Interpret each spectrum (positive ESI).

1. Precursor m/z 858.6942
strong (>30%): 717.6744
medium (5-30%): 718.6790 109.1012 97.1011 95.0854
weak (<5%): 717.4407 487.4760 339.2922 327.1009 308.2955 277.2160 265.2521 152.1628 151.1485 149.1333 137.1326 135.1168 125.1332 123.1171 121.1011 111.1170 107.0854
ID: phosphatidylethanolamine; PE 44:1; C49H96NO8P; [M+H]+. Retention time: 19.7 min. CE 30.
Fragment ions: m/z 95.0854 C7H11+; m/z 97.1011 C7H13+; m/z 109.1012 C8H13+; m/z 123.1171 C9H15+; m/z 265.2521 C18H33O+; m/z 717.6744 C47H89O4+

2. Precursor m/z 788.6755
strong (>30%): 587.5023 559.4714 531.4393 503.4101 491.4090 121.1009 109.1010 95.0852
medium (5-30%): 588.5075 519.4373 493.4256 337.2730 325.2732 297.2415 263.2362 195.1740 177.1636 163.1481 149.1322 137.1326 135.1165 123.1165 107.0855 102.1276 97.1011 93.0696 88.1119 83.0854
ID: Lipid: TG 46:4 (C49H86O6, [M+NH4]+). Retention time: 19.8 min. CE 30.
Fragment ions: m/z 83.0854 C6H11+; m/z 88.1119 C5H14N+; m/z 93.0696 C7H9+; m/z 95.0852 C7H11+; m/z 97.1011 C7H13+; m/z 102.1276 C6H16N+; m/z 107.0855 C8H11+; m/z 109.1010 C8H13+; m/z 121.1009 C9H13+; m/z 123.1165 C9H15+; m/z 135.1165 C10H15+; m/z 137.1326 C10H17+; m/z 149.1322 C11H17+; m/z 163.1481 C12H19+; m/z 177.1636 C13H21+; m/z 195.1740 C13H23O+; m/z 263.2362 C18H31O+; m/z 297.2415 C18H33O3+; m/z 325.2732 C20H37O3+; m/z 337.2730 C21H37O3+; m/z 491.4090 C31H55O4+; m/z 531.4393 C34H59O4+; m/z 559.4714 C36H63O4+; m/z 587.5023 C38H67O4+

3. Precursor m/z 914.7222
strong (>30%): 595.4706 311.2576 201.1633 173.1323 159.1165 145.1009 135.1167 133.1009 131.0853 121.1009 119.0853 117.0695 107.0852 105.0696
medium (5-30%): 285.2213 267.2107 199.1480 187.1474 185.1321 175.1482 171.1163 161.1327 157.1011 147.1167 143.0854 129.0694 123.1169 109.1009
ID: Level 3: TG 56:11 | C59H92O6 | [M+NH4]+. Retention time: 19.6 min. CE 30.
Fragment ions: m/z 105.0696 C8H9+; m/z 107.0852 C8H11+; m/z 109.1009 C8H13+; m/z 117.0695 C9H9+; m/z 119.0853 C9H11+; m/z 121.1009 C9H13+; m/z 123.1169 C9H15+; m/z 129.0694 C10H9+; m/z 131.0853 C10H11+; m/z 133.1009 C10H13+; m/z 135.1167 C10H15+; m/z 143.0854 C11H11+; m/z 145.1009 C11H13+; m/z 147.1167 C11H15+; m/z 157.1011 C12H13+; m/z 159.1165 C12H15+; m/z 161.1327 C12H17+; m/z 171.1163 C13H15+; m/z 173.1323 C13H17+; m/z 175.1482 C13H19+; m/z 185.1321 C14H17+; m/z 187.1474 C14H19+; m/z 199.1480 C15H19+; m/z 201.1633 C15H21+; m/z 267.2107 C20H27+; m/z 285.2213 C20H29O+; m/z 311.2576 C19H35O3+; m/z 595.4706 C39H63O4+

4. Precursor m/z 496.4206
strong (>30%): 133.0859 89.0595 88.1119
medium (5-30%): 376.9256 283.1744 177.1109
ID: The ion is C26H58NO7+. Retention time: 19.6 min. CE 30.
Fragment ions: m/z 283.1744 C12H27O7+

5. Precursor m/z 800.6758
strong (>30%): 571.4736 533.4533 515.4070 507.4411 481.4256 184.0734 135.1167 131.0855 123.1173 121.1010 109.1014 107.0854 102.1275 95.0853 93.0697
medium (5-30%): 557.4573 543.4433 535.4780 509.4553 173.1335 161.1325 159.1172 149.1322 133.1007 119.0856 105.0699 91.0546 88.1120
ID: Level 4: C50H90NO6+. Retention time: 19.8 min. CE 30.
Fragment ions: m/z 88.1120 C5H14N+; m/z 91.0546 C7H7+; m/z 93.0697 C7H9+; m/z 95.0853 C7H11+; m/z 102.1275 C6H16N+; m/z 105.0699 C8H9+; m/z 107.0854 C8H11+; m/z 109.1014 C8H13+; m/z 119.0856 C9H11+; m/z 121.1010 C9H13+; m/z 123.1173 C9H15+; m/z 131.0855 C10H11+; m/z 133.1007 C10H13+; m/z 135.1167 C10H15+; m/z 149.1322 C11H17+; m/z 159.1172 C12H15+; m/z 161.1325 C12H17+; m/z 184.0734 C9H12O4+•; m/z 481.4256 C33H55NO+•; m/z 507.4411 C32H59O4+; m/z 509.4553 C32H61O4+; m/z 515.4070 C33H55O4+

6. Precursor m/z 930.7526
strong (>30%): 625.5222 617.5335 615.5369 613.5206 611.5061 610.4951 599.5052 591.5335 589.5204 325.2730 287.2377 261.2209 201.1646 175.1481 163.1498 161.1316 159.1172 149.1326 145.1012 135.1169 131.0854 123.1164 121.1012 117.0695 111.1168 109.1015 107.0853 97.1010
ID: The ion is C55H105KNO7+. Another ion of the same compound would help confirm this. Retention time: 19.8 min. CE 30.
Fragment ions: m/z 97.1010 C7H13+; m/z 107.0853 C8H11+; m/z 109.1015 C8H13+; m/z 111.1168 C8H15+; m/z 117.0695 C9H9+; m/z 121.1012 C9H13+; m/z 123.1164 C9H15+; m/z 131.0854 C10H11+; m/z 135.1169 C10H15+; m/z 145.1012 C11H13+; m/z 149.1326 C11H17+; m/z 159.1172 C12H15+; m/z 161.1316 C12H17+; m/z 175.1481 C13H19+; m/z 261.2209 C18H29O+; m/z 325.2730 C20H37O3+; m/z 591.5335 C38H71O4+; m/z 610.4951 C38H69KNO2+; m/z 617.5335 C36H73O7+

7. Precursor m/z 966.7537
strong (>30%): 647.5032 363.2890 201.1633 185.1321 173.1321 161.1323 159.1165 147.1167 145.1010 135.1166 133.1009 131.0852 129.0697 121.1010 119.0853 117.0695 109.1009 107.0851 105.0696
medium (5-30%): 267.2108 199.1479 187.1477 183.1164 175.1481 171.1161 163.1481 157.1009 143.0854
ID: Lipid: TG 60:13 (C63H96O6, [M+NH4]+). Retention time: 19.8 min. CE 30.
Fragment ions: m/z 105.0696 C8H9+; m/z 107.0851 C8H11+; m/z 109.1009 C8H13+; m/z 117.0695 C9H9+; m/z 119.0853 C9H11+; m/z 121.1010 C9H13+; m/z 129.0697 C10H9+; m/z 131.0852 C10H11+; m/z 133.1009 C10H13+; m/z 135.1166 C10H15+; m/z 143.0854 C11H11+; m/z 145.1010 C11H13+; m/z 147.1167 C11H15+; m/z 157.1009 C12H13+; m/z 159.1165 C12H15+; m/z 161.1323 C12H17+; m/z 163.1481 C12H19+; m/z 171.1161 C13H15+; m/z 173.1321 C13H17+; m/z 175.1481 C13H19+; m/z 183.1164 C14H15+; m/z 185.1321 C14H17+; m/z 187.1477 C14H19+; m/z 199.1479 C15H19+; m/z 201.1633 C15H21+; m/z 267.2108 C20H27+; m/z 363.2890 C23H39O3+; m/z 647.5032 C43H67O4+

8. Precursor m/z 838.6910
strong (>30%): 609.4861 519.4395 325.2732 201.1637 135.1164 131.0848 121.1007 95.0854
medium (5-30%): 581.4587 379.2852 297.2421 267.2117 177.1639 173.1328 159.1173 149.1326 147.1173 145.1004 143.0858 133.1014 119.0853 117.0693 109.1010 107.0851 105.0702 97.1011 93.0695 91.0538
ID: Tentative composition C53H92NO6+. Retention time: 19.8 min. CE 30.
Fragment ions: m/z 91.0538 C7H7+; m/z 93.0695 C7H9+; m/z 95.0854 C7H11+; m/z 97.1011 C7H13+; m/z 105.0702 C8H9+; m/z 107.0851 C8H11+; m/z 109.1010 C8H13+; m/z 117.0693 C9H9+; m/z 119.0853 C9H11+; m/z 121.1007 C9H13+; m/z 131.0848 C10H11+; m/z 133.1014 C10H13+; m/z 135.1164 C10H15+; m/z 143.0858 C11H11+; m/z 145.1004 C11H13+; m/z 147.1173 C11H15+; m/z 149.1326 C11H17+; m/z 159.1173 C12H15+; m/z 173.1328 C13H17+; m/z 177.1639 C13H21+; m/z 201.1637 C15H21+; m/z 297.2421 C18H33O3+; m/z 325.2732 C20H37O3+; m/z 379.2852 C26H37NO+•; m/z 519.4395 C33H59O4+; m/z 609.4861 C40H65O4+

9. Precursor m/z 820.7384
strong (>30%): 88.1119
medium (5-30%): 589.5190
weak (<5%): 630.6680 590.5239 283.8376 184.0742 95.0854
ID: The ion is C51H98NO6+. Retention time: 19.8 min. CE 30.
Fragment ions: m/z 589.5190 C38H69O4+

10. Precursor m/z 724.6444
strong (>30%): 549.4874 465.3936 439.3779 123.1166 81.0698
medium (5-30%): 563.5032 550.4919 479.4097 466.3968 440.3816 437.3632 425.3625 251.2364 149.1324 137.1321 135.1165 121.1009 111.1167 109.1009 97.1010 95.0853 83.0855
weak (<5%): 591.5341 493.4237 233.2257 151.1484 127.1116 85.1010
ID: triacylglycerol; TG 41:1; C44H82O6; [M+NH4]+. Sum composition; the individual chains are not resolved. Retention time: 19.6 min. CE 30.
Fragment ions: m/z 81.0698 C6H9+; m/z 83.0855 C6H11+; m/z 85.1010 C6H13+; m/z 95.0853 C7H11+; m/z 97.1010 C7H13+; m/z 109.1009 C8H13+; m/z 111.1167 C8H15+; m/z 121.1009 C9H13+; m/z 123.1166 C9H15+; m/z 127.1116 C8H15O+; m/z 135.1165 C10H15+; m/z 137.1321 C10H17+; m/z 149.1324 C11H17+; m/z 151.1484 C11H19+; m/z 233.2257 C17H29+; m/z 251.2364 C17H31O+; m/z 425.3625 C26H49O4+; m/z 439.3779 C27H51O4+; m/z 465.3936 C29H53O4+; m/z 479.4097 C30H55O4+; m/z 493.4237 C31H57O4+; m/z 549.4874 C35H65O4+; m/z 563.5032 C36H67O4+; m/z 591.5341 C38H71O4+

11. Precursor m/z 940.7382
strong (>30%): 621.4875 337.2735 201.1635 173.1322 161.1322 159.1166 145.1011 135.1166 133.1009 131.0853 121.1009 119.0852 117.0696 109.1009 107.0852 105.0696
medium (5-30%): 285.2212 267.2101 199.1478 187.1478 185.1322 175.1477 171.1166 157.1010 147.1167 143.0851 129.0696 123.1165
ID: triacylglycerol; TG 58:12; C61H94O6; [M+NH4]+. Retention time: 19.6 min. CE 30.
Fragment ions: m/z 105.0696 C8H9+; m/z 107.0852 C8H11+; m/z 109.1009 C8H13+; m/z 117.0696 C9H9+; m/z 119.0852 C9H11+; m/z 121.1009 C9H13+; m/z 123.1165 C9H15+; m/z 129.0696 C10H9+; m/z 131.0853 C10H11+; m/z 133.1009 C10H13+; m/z 135.1166 C10H15+; m/z 143.0851 C11H11+; m/z 145.1011 C11H13+; m/z 147.1167 C11H15+; m/z 157.1010 C12H13+; m/z 159.1166 C12H15+; m/z 161.1322 C12H17+; m/z 171.1166 C13H15+; m/z 173.1322 C13H17+; m/z 175.1477 C13H19+; m/z 185.1322 C14H17+; m/z 187.1478 C14H19+; m/z 199.1478 C15H19+; m/z 201.1635 C15H21+; m/z 267.2101 C20H27+; m/z 285.2212 C20H29O+; m/z 337.2735 C21H37O3+; m/z 621.4875 C41H65O4+

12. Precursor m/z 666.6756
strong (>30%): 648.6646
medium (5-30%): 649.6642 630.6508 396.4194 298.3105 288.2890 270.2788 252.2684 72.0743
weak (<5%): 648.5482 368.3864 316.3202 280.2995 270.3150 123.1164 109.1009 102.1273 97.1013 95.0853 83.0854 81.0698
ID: Ion C43H88NO3+, likely [M+H]+ of C43H87NO3; structure open. Class: Sphingolipids. Retention time: 19.8 min. CE 30.
Fragment ions: m/z 252.2684 C17H34N+; m/z 270.2788 C17H36NO+; m/z 280.2995 C19H38N+; m/z 288.2890 C17H38NO2+; m/z 298.3105 C19H40NO+; m/z 396.4194 C26H54NO+; m/z 648.6646 C43H86NO2+ (loss of H2O)

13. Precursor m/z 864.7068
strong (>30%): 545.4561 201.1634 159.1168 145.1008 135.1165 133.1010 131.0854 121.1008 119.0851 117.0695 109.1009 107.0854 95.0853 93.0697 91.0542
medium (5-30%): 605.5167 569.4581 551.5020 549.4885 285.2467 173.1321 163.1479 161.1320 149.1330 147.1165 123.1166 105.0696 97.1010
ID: The ion is C55H94NO6+. Retention time: 19.8 min. CE 30.
Fragment ions: m/z 91.0542 C7H7+; m/z 93.0697 C7H9+; m/z 95.0853 C7H11+; m/z 97.1010 C7H13+; m/z 105.0696 C8H9+; m/z 107.0854 C8H11+; m/z 109.1009 C8H13+; m/z 117.0695 C9H9+; m/z 119.0851 C9H11+; m/z 121.1008 C9H13+; m/z 123.1166 C9H15+; m/z 131.0854 C10H11+; m/z 133.1010 C10H13+; m/z 135.1165 C10H15+; m/z 145.1008 C11H13+; m/z 147.1165 C11H15+; m/z 149.1330 C11H17+; m/z 159.1168 C12H15+; m/z 161.1320 C12H17+; m/z 163.1479 C12H19+; m/z 173.1321 C13H17+; m/z 201.1634 C15H21+; m/z 545.4561 C35H61O4+; m/z 549.4885 C38H63NO+•; m/z 551.5020 C35H67O4+; m/z 605.5167 C41H67NO2+•

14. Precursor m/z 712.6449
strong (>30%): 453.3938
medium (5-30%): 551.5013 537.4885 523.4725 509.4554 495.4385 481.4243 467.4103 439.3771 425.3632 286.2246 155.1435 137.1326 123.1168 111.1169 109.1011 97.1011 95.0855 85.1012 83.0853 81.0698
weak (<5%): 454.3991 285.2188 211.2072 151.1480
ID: Lipid: TG 40:0 (C43H82O6, [M+NH4]+). Retention time: 19.8 min. CE 30.
Fragment ions: m/z 81.0698 C6H9+; m/z 83.0853 C6H11+; m/z 85.1012 C6H13+; m/z 95.0855 C7H11+; m/z 97.1011 C7H13+; m/z 109.1011 C8H13+; m/z 111.1169 C8H15+; m/z 123.1168 C9H15+; m/z 137.1326 C10H17+; m/z 151.1480 C11H19+; m/z 155.1435 C10H19O+; m/z 439.3771 C27H51O4+; m/z 453.3938 C28H53O4+; m/z 481.4243 C30H57O4+; m/z 495.4385 C31H59O4+; m/z 509.4554 C32H61O4+; m/z 551.5013 C35H67O4+

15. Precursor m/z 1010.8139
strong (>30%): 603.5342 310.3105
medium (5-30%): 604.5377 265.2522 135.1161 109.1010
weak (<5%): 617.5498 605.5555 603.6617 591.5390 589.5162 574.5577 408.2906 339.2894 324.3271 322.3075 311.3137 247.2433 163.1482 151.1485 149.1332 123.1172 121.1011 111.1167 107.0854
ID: Ion C59H113NO9P+, likely [M+H]+ of C59H112NO9P; structure open. Retention time: 19.8 min. CE 30.
Fragment ions: m/z 109.1010 C8H13+; m/z 135.1161 C10H15+; m/z 265.2522 C18H33O+; m/z 310.3105 C20H40NO+; m/z 589.5162 C38H69O4+; m/z 603.5342 C39H71O4+
Structure candidates for C59H112NO9P [M+H]+, most likely first: CCCCCCCCC=CCCCCCCCC(=O)OCC(COP(=O)(O)OCCNC(=O)CCCCCCCCCCCCCCCCC)OC(=O)CCCCCCCC=CCCCCCCCC: 0.44; other: 0.56

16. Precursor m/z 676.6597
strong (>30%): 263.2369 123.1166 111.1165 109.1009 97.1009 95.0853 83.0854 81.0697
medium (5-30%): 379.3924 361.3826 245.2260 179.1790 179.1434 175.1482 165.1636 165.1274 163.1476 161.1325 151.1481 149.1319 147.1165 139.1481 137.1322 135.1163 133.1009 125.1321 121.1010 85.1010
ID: The ion is C44H86NO3+. Retention time: 19.7 min. CE 30.
Fragment ions: m/z 81.0697 C6H9+; m/z 83.0854 C6H11+; m/z 85.1010 C6H13+; m/z 95.0853 C7H11+; m/z 97.1009 C7H13+; m/z 109.1009 C8H13+; m/z 111.1165 C8H15+; m/z 121.1010 C9H13+; m/z 123.1166 C9H15+; m/z 125.1321 C9H17+; m/z 133.1009 C10H13+; m/z 135.1163 C10H15+; m/z 137.1322 C10H17+; m/z 139.1481 C10H19+; m/z 147.1165 C11H15+; m/z 149.1319 C11H17+; m/z 151.1481 C11H19+; m/z 161.1325 C12H17+; m/z 163.1476 C12H19+; m/z 165.1274 C11H17O+; m/z 165.1636 C12H21+; m/z 175.1482 C13H19+; m/z 179.1434 C12H19O+; m/z 179.1790 C13H23+; m/z 245.2260 C18H29+; m/z 263.2369 C18H31O+; m/z 361.3826 C26H49+; m/z 379.3924 C26H51O+

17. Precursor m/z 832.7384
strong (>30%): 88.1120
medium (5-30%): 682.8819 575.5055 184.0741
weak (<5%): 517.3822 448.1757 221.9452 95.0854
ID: The ion is C52H98NO6+. Retention time: 19.8 min. CE 30.
Fragment ions: m/z 95.0854 C7H11+

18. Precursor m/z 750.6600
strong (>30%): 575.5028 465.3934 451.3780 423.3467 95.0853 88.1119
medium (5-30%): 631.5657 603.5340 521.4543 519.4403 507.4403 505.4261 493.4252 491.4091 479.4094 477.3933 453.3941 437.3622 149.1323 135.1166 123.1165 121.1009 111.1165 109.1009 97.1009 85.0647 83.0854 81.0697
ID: The ion is C46H88NO6+. Retention time: 19.8 min. CE 30.
Fragment ions: m/z 81.0697 C6H9+; m/z 83.0854 C6H11+; m/z 85.0647 C5H9O+; m/z 95.0853 C7H11+; m/z 97.1009 C7H13+; m/z 109.1009 C8H13+; m/z 111.1165 C8H15+; m/z 121.1009 C9H13+; m/z 123.1165 C9H15+; m/z 135.1166 C10H15+; m/z 149.1323 C11H17+; m/z 423.3467 C26H47O4+; m/z 437.3622 C27H49O4+; m/z 451.3780 C28H51O4+; m/z 453.3941 C28H53O4+; m/z 465.3934 C29H53O4+; m/z 477.3933 C30H53O4+; m/z 479.4094 C30H55O4+; m/z 491.4091 C31H55O4+; m/z 493.4252 C31H57O4+; m/z 507.4403 C32H59O4+; m/z 519.4403 C33H59O4+; m/z 521.4543 C33H61O4+; m/z 575.5028 C37H67O4+; m/z 603.5340 C39H71O4+; m/z 631.5657 C41H75O4+

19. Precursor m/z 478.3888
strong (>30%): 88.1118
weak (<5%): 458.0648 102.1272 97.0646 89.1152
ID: The ion is C29H52NO4+. Retention time: 19.8 min. CE 30.
Fragment ions: m/z 88.1118 C5H14N+

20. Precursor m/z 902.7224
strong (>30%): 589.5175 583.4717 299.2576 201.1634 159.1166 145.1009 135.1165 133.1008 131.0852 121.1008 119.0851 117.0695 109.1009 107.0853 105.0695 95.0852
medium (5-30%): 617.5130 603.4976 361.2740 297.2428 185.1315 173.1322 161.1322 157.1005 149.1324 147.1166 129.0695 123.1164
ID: triacylglycerol; TG 55:10; C58H92O6; [M+NH4]+. Retention time: 19.7 min. CE 30.
Fragment ions: m/z 95.0852 C7H11+; m/z 105.0695 C8H9+; m/z 107.0853 C8H11+; m/z 109.1009 C8H13+; m/z 117.0695 C9H9+; m/z 119.0851 C9H11+; m/z 121.1008 C9H13+; m/z 123.1164 C9H15+; m/z 129.0695 C10H9+; m/z 131.0852 C10H11+; m/z 133.1008 C10H13+; m/z 135.1165 C10H15+; m/z 145.1009 C11H13+; m/z 147.1166 C11H15+; m/z 149.1324 C11H17+; m/z 157.1005 C12H13+; m/z 159.1166 C12H15+; m/z 161.1322 C12H17+; m/z 173.1322 C13H17+; m/z 185.1315 C14H17+; m/z 201.1634 C15H21+; m/z 299.2576 C18H35O3+; m/z 361.2740 C23H37O3+; m/z 583.4717 C38H63O4+; m/z 589.5175 C38H69O4+; m/z 603.4976 C38H67O5+; m/z 617.5130 C39H69O5+

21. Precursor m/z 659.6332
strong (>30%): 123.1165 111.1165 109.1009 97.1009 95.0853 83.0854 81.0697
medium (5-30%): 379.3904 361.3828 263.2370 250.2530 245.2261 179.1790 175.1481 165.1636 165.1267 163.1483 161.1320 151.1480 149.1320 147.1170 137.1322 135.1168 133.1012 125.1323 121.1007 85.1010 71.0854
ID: The ion is C44H83O3+. Another ion of the same compound would help confirm this. Retention time: 19.7 min. CE 30.
Fragment ions: m/z 71.0854 C5H11+; m/z 81.0697 C6H9+; m/z 83.0854 C6H11+; m/z 85.1010 C6H13+; m/z 95.0853 C7H11+; m/z 97.1009 C7H13+; m/z 109.1009 C8H13+; m/z 111.1165 C8H15+; m/z 121.1007 C9H13+; m/z 123.1165 C9H15+; m/z 125.1323 C9H17+; m/z 133.1012 C10H13+; m/z 135.1168 C10H15+; m/z 137.1322 C10H17+; m/z 147.1170 C11H15+; m/z 149.1320 C11H17+; m/z 151.1480 C11H19+; m/z 161.1320 C12H17+; m/z 163.1483 C12H19+; m/z 165.1267 C11H17O+; m/z 165.1636 C12H21+; m/z 175.1481 C13H19+; m/z 179.1790 C13H23+; m/z 245.2261 C18H29+; m/z 263.2370 C18H31O+; m/z 361.3828 C26H49+

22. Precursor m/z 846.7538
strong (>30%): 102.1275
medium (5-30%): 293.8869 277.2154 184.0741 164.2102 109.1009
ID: The ion is C53H100NO6+. Retention time: 19.7 min. CE 30.
Fragment ions: m/z 109.1009 C8H13+; m/z 277.2154 C18H29O2+

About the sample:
Organism or sample type: Caenorhabditis elegans
Acquired on: Thermo Orbitrap ID-X Tribrid
Time: day 1 adult
Method: positive mode lipidomics, C18
Genotype: wild type
Material: whole worms (day 1 adults)
Medium: NGM plates with OP50, 51 mM NaCl
Run details: sample source: C.Elegans tissue
Project: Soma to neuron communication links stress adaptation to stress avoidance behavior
